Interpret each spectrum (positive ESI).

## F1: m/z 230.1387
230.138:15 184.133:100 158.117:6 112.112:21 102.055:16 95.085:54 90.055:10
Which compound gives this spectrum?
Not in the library, but it fragments like 1-acetamido-4-methylcyclohexane-1-carboxylic acid (CC(=O)NC1(C(=O)O)CCC(C)CC1) offset by +30.0106 = +CH2O. Likely C11H19NO4, observed as [M+H]+. The scaffold is a hypothesis. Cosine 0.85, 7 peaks. Eluted at 1.2 min.
Fragment ions: m/z 90.055 C3H8NO2+ | m/z 95.085 C7H11+ | m/z 102.055 C4H8NO2+ | m/z 112.112 C7H14N+ | m/z 158.117 C8H16NO2+ (loss of C3H4O2) | m/z 184.133 C10H18NO2+ (loss of CH2O2) | m/z 230.138 C11H20NO4+ precursor

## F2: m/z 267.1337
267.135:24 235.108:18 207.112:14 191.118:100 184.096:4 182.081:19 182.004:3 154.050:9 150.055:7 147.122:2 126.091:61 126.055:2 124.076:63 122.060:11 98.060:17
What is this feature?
Best formula C13H18N2O4 as [M+H]+; not identified further. Eluted at 1.3 min.
Fragment ions: m/z 98.060 C5H8NO+ | m/z 122.060 C7H8NO+ | m/z 124.076 C7H10NO+ | m/z 126.091 C7H12NO+ | m/z 150.055 C8H8NO2+ | m/z 154.050 C7H8NO3+ | m/z 182.081 C9H12NO3+ (loss of C4H7NO) | m/z 191.118 C11H15N2O+ (loss of C2H4O3) | m/z 207.112 C11H15N2O2+ (loss of C2H4O2) | m/z 235.108 C12H15N2O3+ (loss of CH4O) | m/z 267.135 C13H19N2O4+ precursor

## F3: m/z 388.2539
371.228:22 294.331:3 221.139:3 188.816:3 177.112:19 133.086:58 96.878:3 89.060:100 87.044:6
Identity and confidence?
[M+NH4]+ of C16H34O9: Octaethylene glycol, OCCOCCOCCOCCOCCOCCOCCOCCO. Eluted at 1.4 min.
Chance of each structure for C16H34O9 [M+NH4]+: Octaethylene glycol, OCCOCCOCCOCCOCCOCCOCCOCCO 90% | not listed 10%
Fragment ions: m/z 87.044 C4H7O2+ | m/z 89.060 C4H9O2+ (*CCOCCO) | m/z 133.086 C6H13O3+ (*CCOCCOCCO) | m/z 177.112 C8H17O4+ (*CCOCCOCCOCCO) | m/z 371.228 C16H35O9+ (loss of NH3)

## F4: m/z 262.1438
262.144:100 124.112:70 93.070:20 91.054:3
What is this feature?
Composition C15H20NO3+; not identified further. Eluted at 1.7 min.
Fragment ions: m/z 91.054 C7H7+ | m/z 93.070 C7H9+ | m/z 124.112 C8H14N+ | m/z 262.144 C15H20NO3+ precursor

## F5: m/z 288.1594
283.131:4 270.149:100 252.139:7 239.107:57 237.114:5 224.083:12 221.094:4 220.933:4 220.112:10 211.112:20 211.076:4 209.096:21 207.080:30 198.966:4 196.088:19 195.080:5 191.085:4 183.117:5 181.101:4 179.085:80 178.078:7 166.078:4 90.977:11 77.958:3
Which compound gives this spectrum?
C17H22NO3+; most likely C17H21NO3 as [M+H]+. No structure assigned. Eluted at 1.8 min.
Chance of each structure for C17H21NO3 [M+H]+: galanthamine, COc1ccc2c3c1OC1CC(O)C=CC31CCN(C)C2 44% | not listed 56%
Fragment ions: m/z 179.085 C14H11+ | m/z 181.101 C14H13+ | m/z 183.117 C14H15+ | m/z 195.080 C14H11O+ (loss of C3H11NO2) | m/z 196.088 C14H12O+• | m/z 207.080 C15H11O+ (loss of C2H11NO2) | m/z 209.096 C15H13O+ (loss of C2H9NO2) | m/z 211.076 C14H11O2+ (loss of C3H11NO) | m/z 211.112 C15H15O+ (loss of C2H7NO2) | m/z 220.112 C16H14N+ (loss of CH8O3) | m/z 224.083 C15H12O2+• | m/z 239.107 C16H15O2+ (loss of CH7NO) | m/z 270.149 C17H20NO2+ (loss of H2O)

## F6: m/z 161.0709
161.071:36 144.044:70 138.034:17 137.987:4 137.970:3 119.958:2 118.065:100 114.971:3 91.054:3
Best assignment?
C9H9N2O+; most likely C9H8N2O as [M+H]+. No structure assigned. Eluted at 1.9 min.
Chance of each structure for C9H8N2O [M+H]+: 1H-indole-3-carboxamide, NC(=O)c1c[nH]c2ccccc12 19% | not listed 81%
Fragment ions: m/z 118.065 C8H8N+ (loss of HNCO) | m/z 144.044 C9H6NO+ (loss of NH3) | m/z 161.071 C9H9N2O+ precursor

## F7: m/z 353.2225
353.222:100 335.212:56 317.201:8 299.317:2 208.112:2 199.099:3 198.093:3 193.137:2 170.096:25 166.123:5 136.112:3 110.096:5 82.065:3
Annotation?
Composition C22H29N2O2+; not identified further. Eluted at 2.0 min.
Fragment ions: m/z 82.065 C5H8N+ | m/z 110.096 C7H12N+ | m/z 136.112 C9H14N+ | m/z 166.123 C10H16NO+ | m/z 170.096 C12H12N+ | m/z 208.112 C15H14N+ | m/z 317.201 C22H25N2+ (loss of 2 H2O) | m/z 335.212 C22H27N2O+ (loss of H2O) | m/z 353.222 C22H29N2O2+ precursor

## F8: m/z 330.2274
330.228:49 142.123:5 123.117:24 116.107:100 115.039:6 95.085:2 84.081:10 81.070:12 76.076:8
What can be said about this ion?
C17H32NO5+; most likely C17H31NO5 as [M+H]+. No structure assigned. Eluted at 2.1 min.
Chance of each structure for C17H31NO5 [M+H]+: COCCN1C(C)(C)CC(OC(=O)CCCC(=O)O)CC1(C)C (in silico) 9% | COCCN1C(C)(C)CC(OC(=O)CCC(=O)OC)CC1(C)C (in silico) 6% | not listed 85%
Fragment ions: m/z 76.076 C3H10NO+ | m/z 81.070 C6H9+ | m/z 84.081 C5H10N+ | m/z 115.039 C5H7O3+ | m/z 116.107 C6H14NO+ | m/z 123.117 C9H15+ | m/z 142.123 C8H16NO+ | m/z 330.228 C17H32NO5+ precursor

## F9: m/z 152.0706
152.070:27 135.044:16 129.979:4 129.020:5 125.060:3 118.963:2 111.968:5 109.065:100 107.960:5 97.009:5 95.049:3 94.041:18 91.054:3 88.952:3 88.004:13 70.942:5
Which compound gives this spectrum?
Composition C8H10NO2+; not identified further. Class: Benzene and substituted derivatives. Eluted at 2.1 min.
Fragment ions: m/z 94.041 C6H6O+• | m/z 109.065 C7H9O+ (loss of HNCO) | m/z 135.044 C8H7O2+ (loss of NH3) | m/z 152.070 C8H10NO2+ precursor

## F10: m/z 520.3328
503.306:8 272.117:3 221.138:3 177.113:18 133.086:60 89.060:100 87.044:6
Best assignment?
[M+NH4]+ of undecaethylene glycol (C22H46O12); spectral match. OCCOCCOCCOCCOCCOCCOCCOCCOCCOCCOCCO. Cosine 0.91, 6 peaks. Eluted at 2.2 min.
Fragment ions: m/z 87.044 C4H7O2+ | m/z 89.060 C4H9O2+ (*CCOCCO) | m/z 133.086 C6H13O3+ (*CCOCCOCCO) | m/z 177.113 C8H17O4+ (*CCOCCOCCOCCO) | m/z 221.138 C10H21O5+ (*CCOCCOCCOCCOCCO) | m/z 503.306 C22H47O12+ (loss of NH3)

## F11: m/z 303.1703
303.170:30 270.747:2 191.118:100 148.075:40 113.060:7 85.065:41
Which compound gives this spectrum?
C17H23N2O3+; most likely C17H22N2O3 as [M+H]+. No structure assigned. Eluted at 2.3 min.
Fragment ions: m/z 85.065 C5H9O+ | m/z 113.060 C6H9O2+ | m/z 148.075 C9H10NO+ | m/z 191.118 C11H15N2O+ | m/z 303.170 C17H23N2O3+ precursor

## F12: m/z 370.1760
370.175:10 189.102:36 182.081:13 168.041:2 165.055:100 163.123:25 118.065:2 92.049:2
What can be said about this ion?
C20H24N3O4+; most likely C20H23N3O4 as [M+H]+. No structure assigned. Eluted at 2.4 min.
Fragment ions: m/z 163.123 C10H15N2+ | m/z 165.055 C9H9O3+ | m/z 182.081 C9H12NO3+ | m/z 189.102 C11H13N2O+ | m/z 370.175 C20H24N3O4+ precursor

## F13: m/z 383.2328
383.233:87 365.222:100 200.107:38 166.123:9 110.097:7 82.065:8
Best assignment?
C23H31N2O3+; most likely C23H30N2O3 as [M+H]+. No structure assigned. Eluted at 2.4 min.
Fragment ions: m/z 82.065 C5H8N+ | m/z 110.097 C7H12N+ | m/z 166.123 C10H16NO+ | m/z 200.107 C13H14NO+ | m/z 365.222 C23H29N2O2+ (loss of H2O) | m/z 383.233 C23H31N2O3+ precursor

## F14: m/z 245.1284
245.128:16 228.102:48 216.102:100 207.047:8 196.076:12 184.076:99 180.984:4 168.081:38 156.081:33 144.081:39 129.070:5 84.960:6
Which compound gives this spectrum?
C14H17N2O2+ fits the precursor and fragments; [M+H]+ of C14H16N2O2. Structure not assigned. Eluted at 2.5 min.
Fragment ions: m/z 129.070 C10H9+ | m/z 144.081 C10H10N+ | m/z 156.081 C11H10N+ (loss of C3H7NO2) | m/z 168.081 C12H10N+ (loss of C2H7NO2) | m/z 184.076 C12H10NO+ (loss of C2H7NO) | m/z 196.076 C13H10NO+ (loss of CH7NO) | m/z 216.102 C13H14NO2+ (loss of CH3N) | m/z 228.102 C14H14NO2+ (loss of NH3) | m/z 245.128 C14H17N2O2+ precursor

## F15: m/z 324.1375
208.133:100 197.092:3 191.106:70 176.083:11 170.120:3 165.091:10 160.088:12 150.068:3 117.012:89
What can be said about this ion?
C15H22N3O3S+ fits the precursor and fragments; [M+H]+ of C15H21N3O3S. Structure not assigned. Eluted at 2.5 min.
Fragment ions: m/z 117.012 C3H5N2OS+ | m/z 160.088 C11H12O+• | m/z 165.091 C10H13O2+ | m/z 176.083 C11H12O2+• | m/z 191.106 C12H15O2+ | m/z 208.133 C12H18NO2+

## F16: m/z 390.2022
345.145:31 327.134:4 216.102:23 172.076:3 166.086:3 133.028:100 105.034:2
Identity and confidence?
Ion C20H28N3O5+; neutral C20H27N3O5, RDBE 9; structure open. Eluted at 2.6 min.
Fragment ions: m/z 133.028 C8H5O2+ | m/z 216.102 C13H14NO2+ | m/z 327.134 C18H19N2O4+ (loss of C2H9NO) | m/z 345.145 C18H21N2O5+ (loss of C2H7N)

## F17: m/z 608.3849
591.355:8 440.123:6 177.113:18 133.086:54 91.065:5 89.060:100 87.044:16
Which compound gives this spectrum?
[M+NH4]+ of C26H54O14. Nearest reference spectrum HO-PEG13-OH, OCCOCCOCCOCCOCCOCCOCCOCCOCCOCCOCCOCCOCCO; the fit is partial, so an isomer is as likely. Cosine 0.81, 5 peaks. Eluted at 2.7 min.
Fragment ions: m/z 87.044 C4H7O2+ | m/z 89.060 C4H9O2+ | m/z 133.086 C6H13O3+ | m/z 177.113 C8H17O4+

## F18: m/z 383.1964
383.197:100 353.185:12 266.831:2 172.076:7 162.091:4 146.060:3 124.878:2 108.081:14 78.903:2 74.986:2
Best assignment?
C22H27N2O4+; most likely C22H26N2O4 as [M+H]+. No structure assigned. Eluted at 3.0 min.
Chance of each structure for C22H26N2O4 [M+H]+: Akuammine, CC=C1CN2CCC34c5cc(O)ccc5N(C)C35OCC4(C(=O)OC)C1CC25 37% | CC=C1CN2C3CC45c6cc(OC)ccc6N(C)C4(O3)C2CC1C5C(=O)OC 7% | CC=C1CN2CCC34Cc5cc(O)ccc5NC35OCC4(C(=O)OC)C1CC25 (in silico) 3% | CC=C1C=CC2N(CCC34c5cc(O)ccc5N(C)C23OCC4C(=O)OC)C1 (in silico) 3% | not listed 50%
Fragment ions: m/z 108.081 C7H10N+ | m/z 146.060 C9H8NO+ | m/z 162.091 C10H12NO+ | m/z 172.076 C11H10NO+ | m/z 353.185 C21H25N2O3+ (loss of CH2O) | m/z 383.197 C22H27N2O4+ precursor

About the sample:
Acquired on: Q Exactive
Preparation in this study: Natural products mixture analysed on a Q Exactive with a 10 cm C18 column.
Study design: A mixture of natural products from the NIH collection was analysed by LC-MS on a Q Exactive.
Method: Q Exactive, C18 column 10 cm
Material: NIH natural products mixture
Project: NIH NP mixture UV
